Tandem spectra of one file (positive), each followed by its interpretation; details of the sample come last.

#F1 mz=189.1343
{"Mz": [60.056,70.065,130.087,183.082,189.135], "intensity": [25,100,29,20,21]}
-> Ion C7H17N4O2+, likely [M+H]+ of C7H16N4O2; structure open. Class: Carboxylic acids and derivatives. Estimated probability 0.99. Eluted at 630 s. Collision energy 50.
Peak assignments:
- 189.135 C7H17N4O2+ precursor
- 130.087 C6H12NO2+ loss of CH5N3
- 70.065 C4H8N+ loss of C3H9N3O2
Possible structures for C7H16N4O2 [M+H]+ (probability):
- Arginine methyl ester, COC(=O)C(N)CCCN=C(N)N (22%)
- something else (78%)

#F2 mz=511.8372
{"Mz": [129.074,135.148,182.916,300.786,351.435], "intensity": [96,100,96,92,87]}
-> Unknown. Eluted at 650 s. Collision energy 50.

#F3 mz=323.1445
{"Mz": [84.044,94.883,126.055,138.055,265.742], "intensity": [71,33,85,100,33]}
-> Ion C12H23N2O8+, likely [M+H]+ of C12H22N2O8; structure open. Class: Organooxygen compounds. Estimated probability 0.90. Eluted at 638 s. Collision energy 50.
Peak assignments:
- 138.055 C7H8NO2+ loss of C5H15NO6
- 126.055 C6H8NO2+ loss of C6H15NO6
- 84.044 C4H6NO+
Possible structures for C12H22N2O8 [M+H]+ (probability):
- 3-O-(N-acetyl-glucosaminyl)-threonine, CC(=O)NC1C(OC(C)C(N)C(=O)O)OC(CO)C(O)C1O (47%)
- CC(=O)NCC(O)OC1C(O)C(CO)OC(O)C1NC(C)=O (12%)
- CC(=O)NC1C(NC(C(=O)O)C(C)O)OC(CO)C(O)C1O (4%)
- CC(=O)NC1C(OCCOOC=CN)OC(CO)C(O)C1O (4%)
- something else (33%)

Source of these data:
Acquired on: Thermo Orbitrap Exploris 240
Run type: pooled QC
Sample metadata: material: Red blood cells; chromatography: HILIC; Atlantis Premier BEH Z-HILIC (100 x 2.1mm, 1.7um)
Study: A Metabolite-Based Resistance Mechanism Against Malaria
